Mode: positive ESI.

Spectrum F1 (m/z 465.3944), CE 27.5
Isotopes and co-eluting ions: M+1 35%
strong (>30%): 57.0708 [C4H9+] 67.0551 [C5H7+] 69.0707 [C5H9+] 71.0863 [C5H11+] 81.0706 [C6H9+] 83.0862 [C6H11+] 95.0862 [C7H11+] 97.1018 [C7H13+] 109.1017 [C8H13+] 465.3949 [precursor]
medium (5-30%): 55.0551 [C4H7+] 85.1019 [C6H13+] 107.0861 [C8H11+] 111.1174 [C8H15+] 121.1016 127.1122 [C8H15O+] 135.1172 145.1226 [C8H17O2+]
ID: The ion is C29H53O4+. Possibly formed in the source. Elutes at 17.5 min.

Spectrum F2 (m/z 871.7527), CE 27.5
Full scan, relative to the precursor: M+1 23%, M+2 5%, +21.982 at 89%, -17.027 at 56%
strong (>30%): 67.0551 [C5H7+] 69.0707 [C5H9+] 81.0706 [C6H9+] 83.0862 [C6H11+] 93.0705 [C7H9+] 95.0861 [C7H11+] 97.1018 [C7H13+] 109.1017 [C8H13+] 121.1016 123.1172 135.1171 573.4805 574.4872 [C36H64NO4+] 575.4957 [C36H65NO4+•]
medium (5-30%): 96.0894 107.0860 [C8H11+] 122.1049 599.4961 [C38H65NO4+•]
ID: The ion is C54H99N2O6+. This ion alone may not settle the call. Elutes at 17.7 min.

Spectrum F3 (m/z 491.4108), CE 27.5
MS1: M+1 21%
strong (>30%): 57.0708 [C4H9+] 67.0551 [C5H7+] 69.0707 [C5H9+] 71.0864 [C5H11+] 81.0706 [C6H9+] 83.0863 [C6H11+] 85.1019 [C6H13+] 95.0862 [C7H11+] 109.1017 [C8H13+] 135.1172 491.4106 [precursor]
medium (5-30%): 93.0705 [C7H9+] 97.1018 [C7H13+] 107.0861 [C8H11+] 121.1017 123.1173 137.1328 155.1434 [C10H19O+]
ID: The ion is C31H55O4+. Elutes at 17.5 min.

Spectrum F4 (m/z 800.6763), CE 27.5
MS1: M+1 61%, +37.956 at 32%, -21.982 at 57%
strong (>30%): 161.1328 [C12H17+] 577.5203 [C37H69O4+]
medium (5-30%): 57.0708 [C4H9+] 67.0550 [C5H7+] 69.0707 [C5H9+] 71.0863 [C5H11+] 81.0706 [C6H9+] 83.0862 [C6H11+] 85.1019 [C6H13+] 95.0861 [C7H11+] 97.1018 [C7H13+] 109.1017 [C8H13+] 121.1016 123.1172 135.1171 265.2530 [C18H33O+] 501.3950 [C32H53O4+] 527.4107 [C34H55O4+]
ID: Ion formula probably C50H90NO6+. Elutes at 17.4 min.

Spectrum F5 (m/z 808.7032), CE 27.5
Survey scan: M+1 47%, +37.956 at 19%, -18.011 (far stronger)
strong (>30%): 95.0862 [C7H11+] 549.4893 [C35H65O4+] 577.5205 [C37H69O4+]
medium (5-30%): 57.0708 [C4H9+] 67.0551 [C5H7+] 69.0707 [C5H9+] 71.0863 [C5H11+] 81.0706 [C6H9+] 83.0863 [C6H11+] 85.1019 [C6H13+] 97.1018 [C7H13+] 109.1017 [C8H13+] 111.1173 [C8H15+] 121.1017 123.1173 135.1172 137.1328 265.2531 [C18H33O+]
ID: The ion is C49H94NO7+. This ion alone may not settle the call. Elutes at 17.4 min.

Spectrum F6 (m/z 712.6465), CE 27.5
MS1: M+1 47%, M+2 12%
strong (>30%): 57.0708 [C4H9+] 71.0863 [C5H11+] 81.0706 [C6H9+] 85.1019 [C6H13+] 95.0861 [C7H11+] 109.1017 [C8H13+] 155.1433 [C10H19O+] 439.3792 [C27H51O4+] 467.4106 [C29H55O4+] 495.4419 [C31H59O4+] 523.4733 [C33H63O4+]
medium (5-30%): 67.0551 [C5H7+] 83.0862 [C6H11+] 97.1018 [C7H13+] 123.1172 137.1328 183.1747 [C12H23O+] 211.2060 [C14H27O+]
ID: Level 3: TG 40:0 | C43H82O6 | [M+NH4]+. Only the total of carbons and double bonds is known. Elutes at 17.5 min.

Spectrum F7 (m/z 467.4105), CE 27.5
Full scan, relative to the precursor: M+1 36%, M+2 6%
strong (>30%): 57.0708 [C4H9+] 71.0863 [C5H11+] 81.0706 [C6H9+] 85.1018 [C6H13+] 95.0861 [C7H11+] 109.1017 [C8H13+] 467.4105 [precursor]
medium (5-30%): 67.0551 [C5H7+] 69.0707 [C5H9+] 83.0862 [C6H11+] 97.1018 [C7H13+] 111.1173 [C8H15+] 123.1172 137.1328 155.1433 [C10H19O+] 173.1540 [C10H21O2+] 183.1747 [C12H23O+]
weak (<5%): 211.2059 [C14H27O+]
ID: The ion is C29H55O4+. Possibly formed in the source. Elutes at 17.5 min.

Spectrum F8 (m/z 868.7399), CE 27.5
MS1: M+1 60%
strong (>30%): 67.0551 [C5H7+] 69.0707 [C5H9+] 81.0706 [C6H9+] 83.0862 [C6H11+] 93.0705 [C7H9+] 95.0861 [C7H11+] 107.0860 [C8H11+] 109.1017 [C8H13+] 121.1016 123.1172 135.1171 571.4733 [C37H63O4+] 573.4890 [C37H65O4+] 597.4889 [C39H65O4+]
medium (5-30%): 79.0550 [C6H7+] 97.1018 [C7H13+] 149.1328 261.2217 [C18H29O+]
ID: Level 3: TG 52:6 | C55H94O6 | [M+NH4]+. Elutes at 17.7 min.

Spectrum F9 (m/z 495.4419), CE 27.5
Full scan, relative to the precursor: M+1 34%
strong (>30%): 57.0708 [C4H9+] 71.0863 [C5H11+] 81.0706 [C6H9+] 83.0862 [C6H11+] 85.1019 [C6H13+] 95.0862 [C7H11+] 109.1017 [C8H13+] 495.4418 [precursor]
medium (5-30%): 67.0551 [C5H7+] 69.0707 [C5H9+] 97.1018 [C7H13+] 111.1173 [C8H15+] 123.1173 137.1328 183.1747 [C12H23O+] 211.2060 [C14H27O+]
weak (<5%): 55.0551 [C4H7+] 99.1174 [C7H15+]
ID: The ion is C31H59O4+. Possibly formed in the source. Elutes at 17.4 min.

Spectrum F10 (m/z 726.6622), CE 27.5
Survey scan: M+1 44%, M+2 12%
strong (>30%): 57.0708 [C4H9+] 71.0863 [C5H11+] 81.0706 [C6H9+] 83.0862 [C6H11+] 85.1019 [C6H13+] 95.0862 [C7H11+] 97.1018 [C7H13+] 109.1017 [C8H13+] 123.1172 155.1433 [C10H19O+] 453.3949 [C28H53O4+] 467.4106 [C29H55O4+] 481.4262 [C30H57O4+] 509.4577 [C32H61O4+] 537.4890 [C34H65O4+]
medium (5-30%): 69.0707 [C5H9+] 111.1173 [C8H15+] 439.3793 [C27H51O4+]
ID: Level 3: TG 41:0 | C44H84O6 | [M+NH4]+. Elutes at 17.7 min.

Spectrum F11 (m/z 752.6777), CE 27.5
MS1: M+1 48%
strong (>30%): 57.0708 [C4H9+] 69.0707 [C5H9+] 71.0864 [C5H11+] 81.0706 [C6H9+] 83.0863 [C6H11+] 85.1019 [C6H13+] 95.0862 [C7H11+] 97.1018 [C7H13+] 109.1017 [C8H13+] 123.1173 453.3950 [C28H53O4+] 481.4263 [C30H57O4+] 493.4264 [C31H57O4+] 535.4734 [C34H63O4+] 563.5046 [C36H67O4+]
medium (5-30%): 67.0551 [C5H7+] 111.1174 [C8H15+] 155.1434 [C10H19O+]
ID: [M+NH4]+ of TG 43:1, C46H86O6 (rule-based lipid annotation). Elutes at 17.6 min.

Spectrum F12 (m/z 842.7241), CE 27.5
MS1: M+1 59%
strong (>30%): 67.0550 [C5H7+] 69.0707 [C5H9+] 81.0706 [C6H9+] 83.0862 [C6H11+] 93.0705 [C7H9+] 95.0861 [C7H11+] 107.0860 [C8H11+] 109.1017 [C8H13+] 121.1016 123.1172 135.1171 261.2217 [C18H29O+] 545.4576 [C35H61O4+] 547.4732 [C35H63O4+] 597.4889 [C39H65O4+]
medium (5-30%): 71.0863 [C5H11+] 97.1018 [C7H13+] 149.1328
ID: Lipid: TG 50:5 (C53H92O6, [M+NH4]+). Sum composition; the individual chains are not resolved. Elutes at 17.8 min.

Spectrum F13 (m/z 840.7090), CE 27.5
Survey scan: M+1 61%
strong (>30%): 67.0551 [C5H7+] 71.0863 [C5H11+] 81.0706 [C6H9+] 83.0862 [C6H11+] 85.1019 [C6H13+] 95.0861 [C7H11+] 109.1017 [C8H13+] 495.4419 [C31H59O4+]
medium (5-30%): 69.0707 [C5H9+] 91.0548 [C7H7+] 93.0705 [C7H9+] 97.1017 [C7H13+] 105.0704 [C8H9+] 107.0860 [C8H11+] 119.0859 [C9H11+] 121.1016 123.1172 131.0858 [C10H11+]
ID: Lipid: TG 50:6 (C53H90O6, [M+NH4]+). Elutes at 17.8 min.

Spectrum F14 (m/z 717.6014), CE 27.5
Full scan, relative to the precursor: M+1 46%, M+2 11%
strong (>30%): 717.6016 [precursor]
medium (5-30%): 57.0708 [C4H9+] 71.0863 [C5H11+] 81.0706 [C6H9+] 83.0862 [C6H11+] 85.1018 [C6H13+] 95.0861 [C7H11+] 109.1017 [C8H13+] 155.1433 [C10H19O+] 211.2061 [C14H27O+] 439.3791 461.3609 [C27H50NaO4+] 467.4106 489.3927 [C29H54NaO4+] 495.4420 517.4240 [C31H58NaO4+] 523.4733 545.4553 [C33H62NaO4+]
ID: Likely formula C43H82O6 ([M+Na]+, ion C43H82NaO6+). Elutes at 17.5 min.

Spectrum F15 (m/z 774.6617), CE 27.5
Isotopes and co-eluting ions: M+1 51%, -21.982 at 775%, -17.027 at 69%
strong (>30%): 161.1328 [C12H17+] 501.3951 [C32H53O4+] 551.5049 [C35H67O4+]
medium (5-30%): 57.0708 [C4H9+] 67.0551 [C5H7+] 69.0707 [C5H9+] 71.0863 [C5H11+] 81.0706 [C6H9+] 83.0862 [C6H11+] 85.1019 [C6H13+] 95.0862 [C7H11+] 97.1018 [C7H13+] 109.1017 [C8H13+] 123.1173 239.2373 [C16H31O+] 262.2534 [C18H32N+]
weak (<5%): 111.1174 137.1329
ID: Likely formula C48H84O6 ([M+NH4]+, ion C48H88NO6+). Elutes at 17.7 min.
Possible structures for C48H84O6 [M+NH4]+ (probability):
- CCCCCCCCCCCCCCCC(=O)OCC(COC(=O)CCCCCCCCCCCCCCC)OC(=O)C(C)c1ccc(CC(C)C)cc1 (0.30)
- CCCCCCCCCCCCCCCC(=O)OCC(COC(=O)C(C)c1ccc(CC(C)C)cc1)OC(=O)CCCCCCCCCCCCCCC (in silico) (0.03)
- none of these (0.67)

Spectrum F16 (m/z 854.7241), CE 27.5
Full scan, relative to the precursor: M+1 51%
strong (>30%): 67.0551 [C5H7+] 69.0707 [C5H9+] 71.0863 [C5H11+] 81.0706 [C6H9+] 83.0863 [C6H11+] 93.0706 [C7H9+] 95.0862 [C7H11+] 107.0861 [C8H11+] 109.1018 [C8H13+] 121.1017 123.1173 135.1172 559.4736 [C36H63O4+] 769.6330
medium (5-30%): 97.1018 [C7H13+] 119.0860 [C9H11+] 133.1016 [C10H13+] 149.1328
ID: Level 3: TG 51:6 | C54H92O6 | [M+NH4]+. Elutes at 17.6 min.

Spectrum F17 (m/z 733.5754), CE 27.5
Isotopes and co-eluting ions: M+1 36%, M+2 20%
strong (>30%): 57.0707 [C4H9+] 71.0865 [C5H11+] 83.0862 [C6H11+] 85.1019 [C6H13+] 89.0604 96.9637 97.1019 [C7H13+] 107.9275 133.0863 163.1698 566.4725
medium (5-30%): 104.8701 123.1173 160.0372
ID: Ion formula probably C43H82KO6+. Elutes at 17.4 min.

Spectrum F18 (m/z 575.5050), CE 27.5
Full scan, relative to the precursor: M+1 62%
strong (>30%): 57.0708 [C4H9+] 67.0551 [C5H7+] 71.0863 [C5H11+] 81.0706 [C6H9+] 83.0862 [C6H11+] 85.1019 [C6H13+] 95.0862 [C7H11+] 109.1017 [C8H13+] 123.1173 575.5048 [precursor]
medium (5-30%): 69.0707 [C5H9+] 93.0705 [C7H9+] 97.1018 [C7H13+] 107.0861 [C8H11+] 121.1016 135.1172 137.1328 263.2374 [C18H31O+]
ID: The ion is C37H67O4+. Elutes at 17.5 min.

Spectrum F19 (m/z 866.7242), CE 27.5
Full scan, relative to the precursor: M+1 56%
strong (>30%): 67.0551 [C5H7+] 69.0707 [C5H9+] 71.0863 [C5H11+] 81.0706 [C6H9+] 83.0862 [C6H11+] 85.1018 [C6H13+] 95.0861 [C7H11+] 97.1017 [C7H13+] 109.1017 [C8H13+] 121.1016 135.1171 521.4576 [C33H61O4+]
medium (5-30%): 91.0548 [C7H7+] 93.0705 [C7H9+] 107.0860 [C8H11+] 119.0859 [C9H11+] 123.1172 131.0858 [C10H11+]
ID: Lipid: TG 52:7 (C55H92O6, [M+NH4]+). Only the total of carbons and double bonds is known. Elutes at 17.7 min.

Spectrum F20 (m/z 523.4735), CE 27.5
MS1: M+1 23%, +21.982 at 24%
strong (>30%): 57.0708 [C4H9+] 71.0863 [C5H11+] 81.0706 [C6H9+] 83.0862 [C6H11+] 85.1019 [C6H13+] 95.0862 [C7H11+] 109.1017 [C8H13+] 523.4733 [precursor]
medium (5-30%): 67.0551 [C5H7+] 69.0707 [C5H9+] 97.1018 [C7H13+] 99.1175 [C7H15+] 111.1173 [C8H15+] 123.1173 137.1328 211.2060 [C14H27O+] 239.2374 [C16H31O+]
weak (<5%): 55.0551 [C4H7+]
ID: The ion is C33H63O4+. Elutes at 17.5 min.

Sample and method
Species: Homo sapiens
MS platform: Thermo Q Exactive Orbitrap
Run details: extract: hexane phase (neutral lipids); clinical group: healthy; material: adipose tissue; sample source: Abdominal WAT; chromatography: Reversed phase; Thermo Accucore C18 (150 x 2.1mm,2.6um); extraction phase: HEX
Study: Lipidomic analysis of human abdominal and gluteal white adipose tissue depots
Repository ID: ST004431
